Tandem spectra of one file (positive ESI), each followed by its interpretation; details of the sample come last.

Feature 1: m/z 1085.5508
{"ms2": {"85.0291": [0.33, "C4H5O2+"], "95.0860": [0.13, "C7H11+"], "127.0392": [0.62, "C6H7O3+"], "129.0548": [0.14, "C6H9O3+"], "141.0181": [0.18, "C6H5O4+"], "145.0498": [0.29, "C6H9O4+"], "149.1325": [0.17, "C11H17+"], "187.1489": [0.16, "C14H19+"], "189.1643": [0.21, "C14H21+"], "201.1644": [0.21, "C15H21+"], "203.1802": [0.17, "C15H23+"], "205.1588": [0.23, "C14H21O+"], "207.1741": [0.13, "C14H23O+"], "215.1800": [0.24, "C16H23+"], "217.1952": [0.13, "C16H25+"], "403.3360": [0.26, "C30H43+"], "409.3531": 0.16, "421.3469": [1.00, "C30H45O+"], "439.3573": [0.68, "C30H47O2+"], "449.3423": [0.20, "C31H45O2+"], "467.3536": [0.33, "C31H47O3+"], "1085.5371": 0.18}}
Annotation: Composition C54H85O22+; not identified further. Class: Prenol lipids. Retention time: 382 s.

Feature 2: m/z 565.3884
{"ms2": {"85.0290": [0.13, "C4H5O2+"], "95.0860": [0.16, "C7H11+"], "107.0859": [0.11, "C8H11+"], "109.1015": [0.22, "C8H13+"], "119.0858": [0.11, "C9H11+"], "121.1014": [0.12, "C9H13+"], "127.0392": [0.26, "C6H7O3+"], "133.1014": [0.12, "C10H13+"], "145.0497": [0.37, "C6H9O4+"], "145.1012": [0.10, "C11H13+"], "147.1168": [0.13, "C11H15+"], "159.1170": [0.15, "C12H15+"], "161.1326": [0.12, "C12H17+"], "173.1324": [0.11, "C13H17+"], "175.1482": [0.12, "C13H19+"], "187.1481": [0.16, "C14H19+"], "189.1639": [0.30, "C14H21+"], "201.1639": [0.72, "C15H21+"], "203.1795": [0.31, "C15H23+"], "215.1797": [0.23, "C16H23+"], "241.1950": [0.10, "C18H25+"], "421.3466": [1.00, "C30H45O+"]}}
Annotation: Composition C36H53O5+; not identified further. Retention time: 424 s.

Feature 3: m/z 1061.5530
{"ms2": {"85.0289": [0.15, "C4H5O2+"], "109.1014": [0.08, "C8H13+"], "129.0550": [0.09, "C6H9O3+"], "141.0181": [0.13, "C6H5O4+"], "161.1326": [0.06, "C12H17+"], "163.1484": [0.06, "C12H19+"], "177.1642": [0.09, "C13H21+"], "187.1482": [0.09, "C14H19+"], "189.1633": [0.10, "C14H21+"], "201.1636": [0.16, "C15H21+"], "203.1794": [0.21, "C15H23+"], "215.1793": [0.08, "C16H23+"], "217.1954": [0.11, "C16H25+"], "365.3200": [0.40, "C27H41+"], "403.3359": [0.25, "C30H43+"], "421.3463": [0.93, "C30H45O+"], "439.3570": [1.00, "C30H47O2+"], "509.3630": [0.08, "C33H49O4+"], "527.3749": 0.06, "579.3693": 0.08, "597.3781": [0.12, "C36H53O7+"], "615.3898": [0.11, "C36H55O8+"]}}
Annotation: Likely formula C52H84O22 ([M+H]+, ion C52H85O22+). Retention time: 381 s.

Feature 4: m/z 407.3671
{"ms2": {"95.0860": [0.23, "C7H11+"], "109.1015": [0.21, "C8H13+"], "121.1014": [0.09, "C9H13+"], "123.1171": [0.14, "C9H15+"], "135.1169": [0.09, "C10H15+"], "137.1326": [0.13, "C10H17+"], "149.1326": [0.11, "C11H17+"], "161.1325": [0.09, "C12H17+"], "163.1481": [0.11, "C12H19+"], "177.1638": [0.18, "C13H21+"], "189.1639": [0.16, "C14H21+"], "191.1795": [0.17, "C14H23+"], "201.1638": [0.15, "C15H21+"], "203.1796": [0.27, "C15H23+"], "205.1951": [0.10, "C15H25+"], "215.1796": [0.11, "C16H23+"], "217.1951": [0.23, "C16H25+"], "229.1951": [0.11, "C17H25+"], "255.2106": [0.09, "C19H27+"], "257.2264": [0.11, "C19H29+"], "269.2263": [0.12, "C20H29+"], "407.3673": [1.00, "C30H47+ (precursor)"]}}
Annotation: Composition C30H47+; not identified further. Retention time: 437 s.
Chance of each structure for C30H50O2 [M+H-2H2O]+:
  0.13 Betulin, C=C(C)C1CCC2(CO)CCC3(C)C(CCC4C5(C)CCC(O)C(C)(C)C5CCC43C)C12
  0.87 not listed

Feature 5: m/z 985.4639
{"ms2": {"71.0499": [0.10, "C4H7O+"], "85.0289": [0.37, "C4H5O2+"], "95.0859": [0.07, "C7H11+"], "109.1015": [0.11, "C8H13+"], "129.0545": [0.18, "C6H9O3+"], "135.1171": [0.06, "C10H15+"], "141.0182": [0.19, "C6H5O4+"], "147.0653": [0.08, "C6H11O4+"], "149.1328": [0.07, "C11H17+"], "159.0288": [0.06, "C6H7O5+"], "163.0599": [0.10, "C6H11O5+"], "189.1640": [0.11, "C14H21+"], "201.1635": [0.07, "C15H21+"], "277.1422": 0.07, "289.1434": [0.14, "C17H21O4+"], "315.1589": [0.08, "C19H23O4+"], "421.3101": [0.06, "C29H41O2+"], "425.2706": [0.17, "C27H37O4+"], "453.2998": [0.12, "C29H41O4+"], "465.3002": [1.00, "C30H41O4+"], "483.3107": [0.99, "C30H43O5+"], "501.3224": [0.10, "C30H45O6+"]}}
Annotation: Likely formula C48H72O21 ([M+H]+, ion C48H73O21+). Retention time: 357 s.

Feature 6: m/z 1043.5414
{"ms2": {"83.0497": [0.28, "C5H7O+"], "85.0288": [0.04, "C4H5O2+"], "91.0394": 0.02, "97.0286": 0.04, "108.1392": 0.02, "111.0443": [0.49, "C6H7O2+"], "127.0390": 0.03, "129.0546": [0.05, "C6H9O3+"], "141.0183": [0.17, "C6H5O4+"], "145.0498": 0.03, "153.0546": [0.85, "C8H9O3+"], "159.0287": 0.03, "159.9520": 0.02, "163.0599": [0.06, "C6H11O5+"], "171.0649": [0.11, "C8H11O4+"], "213.0765": [0.09, "C10H13O5+"], "231.0863": [1.00, "C10H15O6+"], "404.0029": 0.02, "421.3465": 0.03, "555.9826": 0.02, "645.7239": 0.02, "683.1995": 0.02}}
Annotation: Composition C52H83O21+; not identified further. Retention time: 388 s.

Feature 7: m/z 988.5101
{"ms2": {"71.0498": [0.17, "C4H7O+"], "83.0497": [0.09, "C5H7O+"], "85.0290": [0.52, "C4H5O2+"], "111.0443": [0.19, "C6H7O2+"], "129.0548": [0.38, "C6H9O3+"], "141.0183": [0.13, "C6H5O4+"], "147.0653": [0.24, "C6H11O4+"], "163.0603": [0.10, "C6H11O5+"], "173.1327": [0.07, "C13H17+"], "201.1638": [0.07, "C15H21+"], "205.1587": [0.15, "C14H21O+"], "233.1538": [0.08, "C15H21O2+"], "247.1691": [0.08, "C16H23O2+"], "305.0869": [0.10, "C12H17O9+"], "405.3152": [0.22, "C29H41O+"], "423.3257": [0.35, "C29H43O2+"], "433.3103": [0.21, "C30H41O2+"], "441.3370": [0.17, "C29H45O3+"], "443.3164": [0.08, "C28H43O4+"], "451.3209": [0.71, "C30H43O3+"], "469.3316": [1.00, "C30H45O4+"], "487.3424": [0.22, "C30H47O5+"]}}
Annotation: Likely formula C48H74O20 ([M+NH4]+, ion C48H78NO20+). Retention time: 344 s.

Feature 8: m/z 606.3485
{"ms2": {"69.0705": [0.10, "C5H9+"], "71.0499": [0.18, "C4H7O+"], "81.0705": [0.25, "C6H9+"], "95.0861": [0.78, "C7H11+"], "105.0185": [0.14, "C3H5O4+"], "107.0860": [0.19, "C8H11+"], "109.1016": [0.66, "C8H13+"], "119.0858": [0.37, "C9H11+"], "121.1014": [0.16, "C9H13+"], "123.1171": [0.12, "C9H15+"], "127.1120": [1.00, "C8H15O+"], "133.1014": [0.74, "C10H13+"], "135.1169": [0.12, "C10H15+"], "137.1328": [0.15, "C10H17+"], "143.1067": [0.35, "C8H15O2+"], "147.1170": [0.40, "C11H15+"], "149.1326": [0.87, "C11H17+"], "153.1275": [0.13, "C10H17O+"], "161.1325": [0.19, "C12H17+"], "175.1484": [0.12, "C13H19+"], "217.1952": [0.74, "C16H25+"], "235.2057": [0.64, "C16H27O+"]}}
Annotation: Likely formula C29H48O12 ([M+NH4]+, ion C29H52NO12+). Retention time: 345 s.

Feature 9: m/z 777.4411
{"ms2": {"95.0860": [0.15, "C7H11+"], "109.1015": [0.16, "C8H13+"], "127.0391": [0.62, "C6H7O3+"], "133.1013": [0.13, "C10H13+"], "141.0183": [0.24, "C6H5O4+"], "145.0495": [0.57, "C6H9O4+"], "149.1326": [0.14, "C11H17+"], "161.1324": [0.13, "C12H17+"], "163.1481": [0.12, "C12H19+"], "175.1483": [0.12, "C13H19+"], "177.1638": [0.18, "C13H21+"], "187.1482": [0.18, "C14H19+"], "189.1638": [0.20, "C14H21+"], "191.1794": [0.14, "C14H23+"], "201.1642": [0.30, "C15H21+"], "203.1796": [0.36, "C15H23+"], "215.1794": [0.17, "C16H23+"], "217.1951": [0.19, "C16H25+"], "365.3203": [0.56, "C27H41+"], "403.3356": [0.36, "C30H43+"], "421.3464": [1.00, "C30H45O+"], "439.3572": [0.54, "C30H47O2+"]}}
Annotation: Composition C42H65O13+; not identified further. Retention time: 408 s.

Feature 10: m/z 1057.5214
{"ms2": {"83.0497": [0.40, "C5H7O+"], "85.0289": [0.11, "C4H5O2+"], "91.0396": 0.04, "97.0288": 0.03, "111.0444": [0.75, "C6H7O2+"], "127.0390": [0.05, "C6H7O3+"], "129.0547": [0.10, "C6H9O3+"], "141.0182": [0.12, "C6H5O4+"], "145.0495": 0.04, "153.0546": [1.00, "C8H9O3+"], "163.0602": [0.06, "C6H11O5+"], "171.0652": [0.31, "C8H11O4+"], "199.1485": 0.03, "201.1639": 0.03, "213.0765": [0.06, "C10H13O5+"], "231.0863": [0.96, "C10H15O6+"], "405.3125": 0.04, "407.3290": 0.02, "417.3137": 0.07, "423.3253": 0.04, "435.3257": [0.24, "C30H43O2+"], "453.3362": [0.12, "C30H45O3+"]}}
Annotation: Composition C52H81O22+; not identified further. Retention time: 359 s.

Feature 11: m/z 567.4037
{"ms2": {"85.0290": [0.17, "C4H5O2+"], "95.0860": [0.36, "C7H11+"], "101.0238": [0.17, "C4H5O3+"], "109.1016": [0.23, "C8H13+"], "111.0809": [0.16, "C7H11O+"], "121.1014": [0.19, "C9H13+"], "123.1170": [0.15, "C9H15+"], "127.0392": [0.29, "C6H7O3+"], "135.1171": [0.16, "C10H15+"], "145.0497": [0.48, "C6H9O4+"], "147.1168": [0.16, "C11H15+"], "149.1326": [0.34, "C11H17+"], "161.1326": [0.18, "C12H17+"], "163.1481": [0.16, "C12H19+"], "175.1482": [0.15, "C13H19+"], "177.1640": [0.24, "C13H21+"], "189.1640": [0.29, "C14H21+"], "191.1797": [0.16, "C14H23+"], "201.1639": [0.43, "C15H21+"], "203.1797": [0.41, "C15H23+"], "217.1952": [0.31, "C16H25+"], "423.3624": [1.00, "C30H47O+"]}}
Annotation: Composition C36H55O5+; not identified further. Retention time: 428 s.

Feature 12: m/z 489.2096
{"ms2": {"109.1259": 0.02, "173.0060": [0.05, "C4H6NaO6+"], "175.0734": [0.03, "C9H12NaO2+"], "198.0490": 0.02, "227.1046": 0.02, "269.1518": [0.08, "C16H22NaO2+"], "271.1310": [0.05, "C15H20NaO3+"], "287.1299": 0.03, "287.1619": [0.56, "C16H24NaO3+"], "305.1581": 0.02, "313.1405": 0.02, "321.1819": [0.03, "C20H26NaO2+"], "329.1722": [0.06, "C18H26NaO4+"], "331.1520": [0.04, "C17H24NaO5+"], "339.1933": [0.18, "C20H28NaO3+"], "357.2037": [0.37, "C20H30NaO4+"], "399.2152": [0.02, "C22H32NaO5+"], "403.1362": [0.07, "C19H24NaO8+"], "419.1679": [0.51, "C20H28NaO8+"], "471.1002": 0.02, "471.1996": [0.27, "C24H32NaO8+"], "489.2101": [1.00, "C24H34NaO9+ (precursor)"]}}
Annotation: Likely formula C24H34O9 ([M+Na]+, ion C24H34NaO9+). Retention time: 416 s.

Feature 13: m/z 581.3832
{"ms2": {"71.0135": [0.06, "C3H3O2+"], "85.0290": [0.18, "C4H5O2+"], "95.0862": [0.07, "C7H11+"], "121.1015": [0.08, "C9H13+"], "127.0391": [1.00, "C6H7O3+"], "135.1171": [0.06, "C10H15+"], "145.0496": [0.42, "C6H9O4+"], "149.1327": [0.08, "C11H17+"], "159.1171": [0.06, "C12H15+"], "161.1323": [0.07, "C12H17+"], "189.1644": [0.08, "C14H21+"], "201.1644": [0.07, "C15H21+"], "203.1435": [0.08, "C14H19O+"], "205.1584": [0.07, "C14H21O+"], "213.1639": [0.07, "C16H21+"], "215.1795": [0.06, "C16H23+"], "231.1745": [0.09, "C16H23O+"], "407.3311": [0.06, "C29H43O+"], "419.3295": 0.11, "437.3391": 0.16, "495.1568": 0.06, "561.2449": 0.06}}
Annotation: Composition C36H53O6+; not identified further. Class: Prenol lipids. Retention time: 388 s.

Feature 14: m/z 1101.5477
{"ms2": {"85.0289": [0.20, "C4H5O2+"], "95.0859": [0.07, "C7H11+"], "109.1017": [0.08, "C8H13+"], "111.0445": [0.06, "C6H7O2+"], "129.0547": [0.09, "C6H9O3+"], "141.0183": [0.18, "C6H5O4+"], "163.0600": [0.07, "C6H11O5+"], "163.1479": [0.06, "C12H19+"], "177.1638": [0.10, "C13H21+"], "189.1640": [0.07, "C14H21+"], "201.1641": [0.13, "C15H21+"], "203.1798": [0.13, "C15H23+"], "215.1789": [0.06, "C16H23+"], "217.1953": [0.11, "C16H25+"], "227.1799": [0.06, "C17H23+"], "257.2282": 0.06, "365.3211": [0.09, "C27H41+"], "405.3511": [0.27, "C30H45+"], "421.3461": [0.06, "C30H45O+"], "423.3618": [1.00, "C30H47O+"], "581.3792": 0.13, "599.3924": 0.07}}
Annotation: Composition C54H85O23+; not identified further. Retention time: 385 s.

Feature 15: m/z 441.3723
{"ms2": {"95.0860": [0.85, "C7H11+"], "107.0858": [0.30, "C8H11+"], "109.1016": [0.62, "C8H13+"], "111.0809": [0.38, "C7H11O+"], "121.1016": [0.38, "C9H13+"], "135.1170": [0.49, "C10H15+"], "149.1326": [0.52, "C11H17+"], "161.1324": [0.37, "C12H17+"], "163.1483": [0.43, "C12H19+"], "175.1483": [0.35, "C13H19+"], "177.1639": [0.48, "C13H21+"], "189.1642": [0.40, "C14H21+"], "191.1795": [0.29, "C14H23+"], "201.1638": [0.34, "C15H21+"], "203.1796": [0.71, "C15H23+"], "215.1793": [0.44, "C16H23+"], "217.1953": [0.40, "C16H25+"], "229.1954": [0.41, "C17H25+"], "233.1902": [0.30, "C16H25O+"], "247.2055": [0.37, "C17H27O+"], "423.3621": [1.00, "C30H47O+"], "441.3729": [0.79, "C30H49O2+ (precursor)"]}}
Annotation: Composition C30H49O2+; not identified further. Retention time: 404 s.

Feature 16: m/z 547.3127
{"ms2": {"72.0814": [0.07, "C4H10N+"], "84.0813": [0.07, "C5H10N+"], "86.0970": [1.00, "C5H12N+"], "114.0916": [0.20, "C6H12NO+"], "142.0864": [0.08, "C7H12NO2+"], "182.0815": [0.06, "C9H12NO3+"], "197.1651": [0.08, "C11H21N2O+"], "225.1596": [0.16, "C12H21N2O2+"], "231.1016": [0.06, "C14H15O3+"], "248.1281": [0.45, "C14H18NO3+"], "253.1546": [0.35, "C13H21N2O3+"], "265.1545": [0.20, "C14H21N2O3+"], "293.1495": [0.10, "C15H21N2O4+"], "295.1655": [0.14, "C15H23N2O4+"], "299.0912": [0.13, "C17H15O5+"], "338.2438": [0.06, "C18H32N3O3+"], "361.2120": [0.21, "C20H29N2O4+"], "378.2389": [0.13, "C20H32N3O4+"], "389.2065": [0.06, "C21H29N2O5+"], "406.2335": [0.43, "C21H32N3O5+"], "434.2286": [0.11, "C22H32N3O6+"], "547.3122": [0.30, "C28H43N4O7+ (precursor)"]}}
Annotation: Likely formula C28H42N4O7 ([M+H]+, ion C28H43N4O7+). Class: Carboxylic acids and derivatives. Retention time: 346 s.
Chance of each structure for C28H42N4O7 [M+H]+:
  0.11 CC(=O)NC(C(=O)NC1C(=O)NC(CC(C)C)C(=O)NC(C(=O)O)Cc2ccc(cc2)OC1C(C)C)C(C)C (in silico)
  0.89 not listed

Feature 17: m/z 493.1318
{"ms2": {"85.0290": 0.03, "97.0288": 0.01, "118.9377": 0.01, "121.0286": [0.05, "C7H5O2+"], "127.0389": 0.02, "129.0636": 0.01, "145.0508": 0.01, "151.0390": 0.01, "159.0287": 0.01, "163.0392": 0.03, "171.0053": 0.05, "227.0522": 0.01, "245.0788": [1.00, "C12H14NaO4+"], "271.0427": [0.16, "C9H12NaO8+"], "286.1048": 0.02, "389.1311": 0.01, "449.1409": [0.05, "C20H26NaO10+"], "493.1316": [0.22, "C21H26NaO12+ (precursor)"]}}
Annotation: Likely formula C21H26O12 ([M+Na]+, ion C21H26NaO12+). Retention time: 352 s.
Chance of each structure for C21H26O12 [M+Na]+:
  0.14 CCCCOC(=O)c1ccccc1C(=O)OC1OC(COC(=O)CC(=O)O)C(O)C(O)C1O (in silico)
  0.86 not listed

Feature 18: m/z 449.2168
{"ms2": {"81.0705": [0.15, "C6H9+"], "93.0704": [0.35, "C7H9+"], "107.0859": [0.20, "C8H11+"], "109.0653": [0.24, "C7H9O+"], "121.0651": [0.59, "C8H9O+"], "121.1014": [0.82, "C9H13+"], "123.0809": [0.15, "C8H11O+"], "135.0810": [0.22, "C9H11O+"], "147.1170": [0.20, "C11H15+"], "149.0961": [0.27, "C10H13O+"], "161.1328": [0.19, "C12H17+"], "163.1481": [0.79, "C12H19+"], "175.0759": [0.29, "C11H11O2+"], "175.1484": [0.53, "C13H19+"], "203.1434": [0.44, "C14H19O+"], "213.1275": [0.36, "C15H17O+"], "231.1379": [1.00, "C15H19O2+"], "249.1480": [0.25, "C15H21O3+"], "267.1599": [0.26, "C15H23O4+"], "317.1381": [0.20, "C18H21O5+"], "335.1495": [0.40, "C18H23O6+"], "363.1415": 0.22}}
Annotation: Composition C24H33O8+; not identified further. Retention time: 415 s.

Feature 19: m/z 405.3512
{"ms2": {"95.0860": [0.15, "C7H11+"], "107.0859": [0.07, "C8H11+"], "109.1016": [0.16, "C8H13+"], "121.1015": [0.08, "C9H13+"], "123.1171": [0.07, "C9H15+"], "133.1012": [0.08, "C10H13+"], "135.1170": [0.08, "C10H15+"], "147.1168": [0.06, "C11H15+"], "163.1481": [0.08, "C12H19+"], "175.1482": [0.06, "C13H19+"], "177.1638": [0.12, "C13H21+"], "187.1481": [0.08, "C14H19+"], "189.1639": [0.12, "C14H21+"], "191.1794": [0.07, "C14H23+"], "201.1639": [0.20, "C15H21+"], "203.1796": [0.16, "C15H23+"], "215.1794": [0.11, "C16H23+"], "217.1952": [0.07, "C16H25+"], "227.1794": [0.07, "C17H23+"], "229.1952": [0.07, "C17H25+"], "243.2108": [0.09, "C18H27+"], "405.3516": [1.00, "C30H45+ (precursor)"]}}
Annotation: Composition C30H45+; not identified further. Retention time: 428 s.

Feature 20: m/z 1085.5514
{"ms2": {"85.0290": [0.37, "C4H5O2+"], "127.0393": [0.34, "C6H7O3+"], "129.0549": [0.21, "C6H9O3+"], "145.0496": [0.59, "C6H9O4+"], "147.0649": [0.10, "C6H11O4+"], "177.1639": [0.13, "C13H21+"], "187.1481": [0.11, "C14H19+"], "189.1638": [0.14, "C14H21+"], "191.1793": [0.09, "C14H23+"], "201.1644": [0.16, "C15H21+"], "203.1792": [0.25, "C15H23+"], "215.1799": [0.13, "C16H23+"], "217.1954": [0.16, "C16H25+"], "365.3201": [0.33, "C27H41+"], "403.3349": [0.21, "C30H43+"], "421.3461": [1.00, "C30H45O+"], "423.3617": [0.10, "C30H47O+"], "437.3423": [0.14, "C30H45O2+"], "438.3441": 0.14, "439.3564": [0.57, "C30H47O2+"], "565.3886": 0.14, "583.3987": 0.10}}
Annotation: Composition C54H85O22+; not identified further. Retention time: 421 s.

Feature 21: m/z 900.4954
{"ms2": {"85.0290": [0.38, "C4H5O2+"], "95.0857": [0.12, "C7H11+"], "105.0186": [0.66, "C3H5O4+"], "109.0286": [0.14, "C6H5O2+"], "127.0391": [0.57, "C6H7O3+"], "145.0496": [0.33, "C6H9O4+"], "149.1326": [0.13, "C11H17+"], "191.1794": [0.91, "C14H23+"], "201.1639": [0.14, "C15H21+"], "203.1795": [0.33, "C15H23+"], "205.1588": [0.15, "C14H21O+"], "205.1950": [0.30, "C15H25+"], "217.1595": [0.19, "C15H21O+"], "217.1949": [0.18, "C16H25+"], "219.1741": [0.22, "C15H23O+"], "231.0499": [0.35, "C9H11O7+"], "233.1534": [0.17, "C15H21O2+"], "245.1526": 0.11, "249.0605": [0.13, "C9H13O8+"], "409.3460": [0.64, "C29H45O+"], "437.3411": [0.30, "C30H45O2+"], "455.3516": [1.00, "C30H47O3+"]}}
Annotation: Likely formula C45H70O17 ([M+NH4]+, ion C45H74NO17+). Retention time: 356 s.

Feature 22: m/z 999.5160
{"ms2": {"71.0498": [0.11, "C4H7O+"], "83.0498": [0.08, "C5H7O+"], "85.0288": [0.07, "C4H5O2+"], "91.0392": [0.05, "C3H7O3+"], "111.0444": [0.32, "C6H7O2+"], "113.0600": [0.13, "C6H9O2+"], "117.0549": [0.08, "C5H9O3+"], "129.0548": [0.49, "C6H9O3+"], "141.0181": [0.19, "C6H5O4+"], "145.0499": [0.05, "C6H9O4+"], "159.0284": [0.05, "C6H7O5+"], "163.0605": [0.12, "C6H11O5+"], "171.0653": [0.27, "C8H11O4+"], "189.0758": [1.00, "C8H13O5+"], "205.1588": 0.04, "205.1945": 0.03, "213.1625": 0.03, "379.2976": 0.05, "391.3373": [0.05, "C29H43+"], "407.3315": [0.10, "C29H43O+"], "419.3309": [0.25, "C30H43O+"], "437.3419": [0.35, "C30H45O2+"]}}
Annotation: Composition C50H79O20+; not identified further. Retention time: 347 s.

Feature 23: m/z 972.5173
{"ms2": {"71.0499": [0.10, "C4H7O+"], "85.0288": [0.33, "C4H5O2+"], "111.0440": [0.11, "C6H7O2+"], "129.0545": [0.29, "C6H9O3+"], "136.8805": 0.05, "141.0177": [0.07, "C6H5O4+"], "147.0653": [0.16, "C6H11O4+"], "205.1595": [0.05, "C14H21O+"], "407.3326": [0.14, "C29H43O+"], "417.3171": [0.10, "C30H41O+"], "421.8756": 0.05, "435.3267": [1.00, "C30H43O2+"], "437.3384": 0.06, "453.3351": 0.67, "516.7514": 0.05, "926.9889": 0.07}}
Annotation: Likely formula C48H74O19 ([M+NH4]+, ion C48H78NO19+). Retention time: 355 s.
Chance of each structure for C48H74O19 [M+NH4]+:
  0.05 Dumortierinoside A, CC1OC(OC2C(OC3C(OC4CCC5(C)C(CCC6(C)C5CC=C5C7CC(C)(C)CC(O)C78CC(OC8=O)C56C)C4(C)C)OC(C(=O)O)C(O)C3O)OC(CO)C(O)C2O)C(O)C(O)C1O
  0.05 CC1OC(OC2C(O)C(C(=O)O)OC(OC3CCC4(C)C(CCC5(C)C4CC=C4C6CC(C)(C)CCC6(C(=O)O)CCC45C)C3(C)C=O)C2OC2OC(CO)C(O)C(O)C2O)C(O)C(O)C1O
  0.90 not listed

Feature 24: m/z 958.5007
{"ms2": {"71.0498": [0.35, "C4H7O+"], "83.0496": [0.13, "C5H7O+"], "85.0290": [0.89, "C4H5O2+"], "97.0289": [0.30, "C5H5O2+"], "111.0444": [0.28, "C6H7O2+"], "115.0393": [0.23, "C5H7O3+"], "129.0548": [0.63, "C6H9O3+"], "141.0185": [0.18, "C6H5O4+"], "147.0653": [0.29, "C6H11O4+"], "159.0288": [0.13, "C6H7O5+"], "164.0917": [0.12, "C6H14NO4+"], "205.1591": [0.19, "C14H21O+"], "225.0755": [0.29, "C11H13O5+"], "243.0859": [0.13, "C11H15O6+"], "305.0869": [0.12, "C12H17O9+"], "405.3162": [0.30, "C29H41O+"], "423.3259": [0.40, "C29H43O2+"], "433.3111": [0.22, "C30H41O2+"], "441.3384": [0.19, "C29H45O3+"], "451.3212": [0.79, "C30H43O3+"], "469.3314": [1.00, "C30H45O4+"], "487.3427": [0.14, "C30H47O5+"]}}
Annotation: Likely formula C47H72O19 ([M+NH4]+, ion C47H76NO19+). Retention time: 351 s.
Chance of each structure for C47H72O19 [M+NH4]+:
  0.29 Melilotussaponin O2, CC1OC(OC2C(OC3C(OC4CCC5(C)C(CCC6(C)C5CC=C5C7CC(C)(C(=O)O)CC(=O)C7(C)CCC56C)C4(C)CO)OC(C(=O)O)C(O)C3O)OCC(O)C2O)C(O)C(O)C1O
  0.11 C=C1CCC2(C(=O)OC3OC(COC4OC(CO)C(OC5OC(C)C(O)C(O)C5O)C(O)C4O)C(O)C(O)C3O)CCC3(C)C(=CCC4C5(C)CCC(O)C(C)(C(=O)O)C5CCC43C)C2C1
  0.05 CC1OC(OC2C(OC(=O)C34CCC(C)(C)CC3C3=CCC5C6(C)CCC(OC7OC(C(=O)O)C(O)C(O)C7O)C(C)(C=O)C6CCC5(C)C3(C)CC4O)OCC(O)C2O)C(O)C(O)C1O
  0.55 not listed

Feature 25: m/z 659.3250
{"ms2": {"81.0705": 0.01, "107.0858": 0.01, "109.1014": 0.01, "167.0315": [0.02, "C6H8NaO4+"], "311.1116": 0.01, "311.1466": [0.08, "C14H24NaO6+"], "329.1572": [0.29, "C14H26NaO7+"], "353.1566": [0.03, "C16H26NaO7+"], "371.1678": [0.23, "C16H28NaO8+"], "421.3003": 0.01, "475.3814": 0.01, "518.3917": 0.01, "659.3251": [1.00, "C30H52NaO14+ (precursor)"]}}
Annotation: Likely formula C30H52O14 ([M+Na]+, ion C30H52NaO14+). Retention time: 460 s.

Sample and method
Organism listed for the study: Viridiplantae
Acquired on: Orbitrap Fusion
Study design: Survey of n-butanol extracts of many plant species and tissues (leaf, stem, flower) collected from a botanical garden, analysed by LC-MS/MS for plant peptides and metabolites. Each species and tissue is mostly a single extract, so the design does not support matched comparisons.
Run details: setting: botanical garden, adult live plants
Title: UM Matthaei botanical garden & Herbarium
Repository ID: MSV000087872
